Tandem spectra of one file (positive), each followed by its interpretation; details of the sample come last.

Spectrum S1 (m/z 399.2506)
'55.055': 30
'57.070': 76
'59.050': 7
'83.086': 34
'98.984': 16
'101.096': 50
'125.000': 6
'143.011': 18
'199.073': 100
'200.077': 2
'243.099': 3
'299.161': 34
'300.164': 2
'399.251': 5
Ion formula C18H40O7P+; adduct and structure open. Observed at 5.3 min.
Assigned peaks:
- 55.055 = C4H7+
- 57.070 = C4H9+
- 59.050 = C3H7O+
- 83.086 = C6H11+
- 98.984 = H4O4P+
- 101.096 = C6H13O+
- 125.000 = C2H6O4P+
- 143.011 = C2H8O5P+
- 199.073 = C6H16O5P+
- 299.161 = C12H28O6P+
- 399.251 = precursor

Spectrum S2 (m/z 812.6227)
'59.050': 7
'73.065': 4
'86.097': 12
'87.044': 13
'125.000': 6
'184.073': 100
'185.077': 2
Lipid PC 38:3 (C46H86NO8P, [M+H]+); chains and positions are not fixed. Observed at 7.4 min.
Assigned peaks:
- 59.050 = C3H7O+
- 86.097 = C5H12N+
- 87.044 = C4H7O2+
- 125.000 = C2H6O4P+
- 184.073 = C5H15NO4P+

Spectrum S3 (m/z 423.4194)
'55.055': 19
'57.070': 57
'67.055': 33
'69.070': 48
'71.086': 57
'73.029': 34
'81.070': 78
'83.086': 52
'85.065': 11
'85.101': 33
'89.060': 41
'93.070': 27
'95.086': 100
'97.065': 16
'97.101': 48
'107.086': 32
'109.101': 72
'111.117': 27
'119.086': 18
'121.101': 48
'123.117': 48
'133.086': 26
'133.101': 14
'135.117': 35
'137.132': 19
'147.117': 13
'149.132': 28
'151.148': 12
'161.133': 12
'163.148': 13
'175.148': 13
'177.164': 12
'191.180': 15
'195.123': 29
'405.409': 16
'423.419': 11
Likely formula C28H54O2 ([M+H]+, ion C28H55O2+). Observed at 6.1 min.
Assigned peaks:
- 55.055 = C4H7+
- 57.070 = C4H9+
- 67.055 = C5H7+
- 69.070 = C5H9+
- 71.086 = C5H11+
- 73.029 = C3H5O2+
- 81.070 = C6H9+
- 83.086 = C6H11+
- 85.065 = C5H9O+
- 85.101 = C6H13+
- 93.070 = C7H9+
- 95.086 = C7H11+
- 97.065 = C6H9O+
- 97.101 = C7H13+
- 107.086 = C8H11+
- 109.101 = C8H13+
- 111.117 = C8H15+
- 119.086 = C9H11+
- 123.117 = C9H15+
- 135.117 = C10H15+
- 137.132 = C10H17+
- 147.117 = C11H15+
- 149.132 = C11H17+
- 151.148 = C11H19+
- 161.133 = C12H17+
- 163.148 = C12H19+
- 175.148 = C13H19+
- 177.164 = C13H21+
- 191.180 = C14H23+
- 405.409 = C28H53O+
- 423.419 = precursor

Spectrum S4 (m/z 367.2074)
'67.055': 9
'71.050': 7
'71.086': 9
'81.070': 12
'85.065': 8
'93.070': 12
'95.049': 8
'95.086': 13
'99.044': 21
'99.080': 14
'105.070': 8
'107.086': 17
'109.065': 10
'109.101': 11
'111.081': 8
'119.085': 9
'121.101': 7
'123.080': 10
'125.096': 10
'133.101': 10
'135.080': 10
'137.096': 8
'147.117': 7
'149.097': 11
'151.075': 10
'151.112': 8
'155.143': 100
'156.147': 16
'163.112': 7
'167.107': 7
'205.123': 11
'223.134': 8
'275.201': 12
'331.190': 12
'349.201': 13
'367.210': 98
Likely formula C18H32O6 ([M+Na]+, ion C18H32NaO6+). Another ion of the same compound would help confirm this. Observed at 4.0 min.
Assigned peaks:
- 67.055 = C5H7+
- 71.050 = C4H7O+
- 71.086 = C5H11+
- 81.070 = C6H9+
- 85.065 = C5H9O+
- 93.070 = C7H9+
- 95.049 = C6H7O+
- 95.086 = C7H11+
- 99.044 = C5H7O2+
- 99.080 = C6H11O+
- 105.070 = C8H9+
- 107.086 = C8H11+
- 109.065 = C7H9O+
- 109.101 = C8H13+
- 111.081 = C7H11O+
- 119.085 = C9H11+
- 137.096 = C9H13O+
- 147.117 = C11H15+
- 149.097 = C10H13O+
- 151.075 = C9H11O2+
- 151.112 = C10H15O+
- 155.143 = C10H19O+
- 163.112 = C11H15O+
- 167.107 = C10H15O2+
- 223.134 = C13H19O3+
- 275.201 = C18H27O2+
- 367.210 = precursor

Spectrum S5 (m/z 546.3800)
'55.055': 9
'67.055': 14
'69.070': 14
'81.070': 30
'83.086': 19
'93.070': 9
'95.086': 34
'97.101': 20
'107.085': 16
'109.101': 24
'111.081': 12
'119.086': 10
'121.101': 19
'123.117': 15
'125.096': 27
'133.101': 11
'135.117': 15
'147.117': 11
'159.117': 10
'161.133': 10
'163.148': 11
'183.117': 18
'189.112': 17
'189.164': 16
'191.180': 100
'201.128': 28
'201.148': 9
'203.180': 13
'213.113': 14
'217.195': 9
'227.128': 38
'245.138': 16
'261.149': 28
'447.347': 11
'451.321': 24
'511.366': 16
Likely formula C32H48O6 ([M+NH4]+, ion C32H52NO6+). Observed at 5.5 min.
Assigned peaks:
- 55.055 = C4H7+
- 67.055 = C5H7+
- 69.070 = C5H9+
- 81.070 = C6H9+
- 83.086 = C6H11+
- 93.070 = C7H9+
- 95.086 = C7H11+
- 97.101 = C7H13+
- 107.085 = C8H11+
- 109.101 = C8H13+
- 111.081 = C7H11O+
- 119.086 = C9H11+
- 123.117 = C9H15+
- 135.117 = C10H15+
- 147.117 = C11H15+
- 159.117 = C12H15+
- 161.133 = C12H17+
- 163.148 = C12H19+
- 183.117 = C14H15+
- 189.112 = C9H17O4+
- 189.164 = C14H21+
- 191.180 = C14H23+
- 201.128 = C14H17O+
- 201.148 = C11H21O3+
- 203.180 = C15H23+
- 213.113 = C11H17O4+
- 217.195 = C16H25+
- 227.128 = C12H19O4+
- 245.138 = C12H21O5+
- 261.149 = C16H21O3+
- 447.347 = C28H47O4+
- 451.321 = C30H43O3+
- 511.366 = C32H49NO4+•

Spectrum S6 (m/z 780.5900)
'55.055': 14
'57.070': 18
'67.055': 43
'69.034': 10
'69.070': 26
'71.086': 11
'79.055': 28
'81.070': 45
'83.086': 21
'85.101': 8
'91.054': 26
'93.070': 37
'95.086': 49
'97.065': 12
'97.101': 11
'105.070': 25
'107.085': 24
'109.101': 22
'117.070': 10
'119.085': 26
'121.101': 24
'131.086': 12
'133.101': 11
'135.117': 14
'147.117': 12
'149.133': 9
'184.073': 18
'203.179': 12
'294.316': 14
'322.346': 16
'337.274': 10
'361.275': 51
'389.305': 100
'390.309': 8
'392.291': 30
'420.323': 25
Ion formula C45H83NO7P+; adduct and structure open. Observed at 7.7 min.
Assigned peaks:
- 55.055 = C4H7+
- 57.070 = C4H9+
- 67.055 = C5H7+
- 69.034 = C4H5O+
- 69.070 = C5H9+
- 71.086 = C5H11+
- 79.055 = C6H7+
- 81.070 = C6H9+
- 83.086 = C6H11+
- 85.101 = C6H13+
- 91.054 = C7H7+
- 93.070 = C7H9+
- 95.086 = C7H11+
- 97.065 = C6H9O+
- 97.101 = C7H13+
- 105.070 = C8H9+
- 107.085 = C8H11+
- 109.101 = C8H13+
- 117.070 = C9H9+
- 119.085 = C9H11+
- 131.086 = C10H11+
- 135.117 = C10H15+
- 147.117 = C11H15+
- 149.133 = C11H17+
- 184.073 = C5H15NO4P+
- 203.179 = C15H23+
- 294.316 = C20H40N+
- 322.346 = C22H44N+
- 337.274 = C21H37O3+
- 361.275 = C23H37O3+
- 389.305 = C25H41O3+
- 392.291 = C20H43NO4P+
- 420.323 = C22H47NO4P+

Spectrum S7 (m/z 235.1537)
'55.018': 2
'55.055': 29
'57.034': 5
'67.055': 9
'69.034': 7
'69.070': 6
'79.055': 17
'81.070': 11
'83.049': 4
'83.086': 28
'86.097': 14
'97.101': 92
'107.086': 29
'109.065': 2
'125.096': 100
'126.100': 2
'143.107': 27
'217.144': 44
Ion C11H23O5+; neutral C11H22O5, RDBE 1; structure open. Observed at 2.3 min.
Assigned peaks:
- 55.055 = C4H7+
- 57.034 = C3H5O+
- 67.055 = C5H7+
- 69.034 = C4H5O+
- 69.070 = C5H9+
- 79.055 = C6H7+
- 81.070 = C6H9+
- 83.086 = C6H11+
- 97.101 = C7H13+
- 107.086 = C8H11+
- 143.107 = C8H15O2+
- 217.144 = C11H21O4+

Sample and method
Organism or sample type: Homo sapiens
Instrument: Q Exactive
Method: C18 positive ESI, Q Exactive
Material: arm skin
Clinical group: healthy
Extract: ethanol-water (9:1)
Study: Amerindians UrbanizationGradient
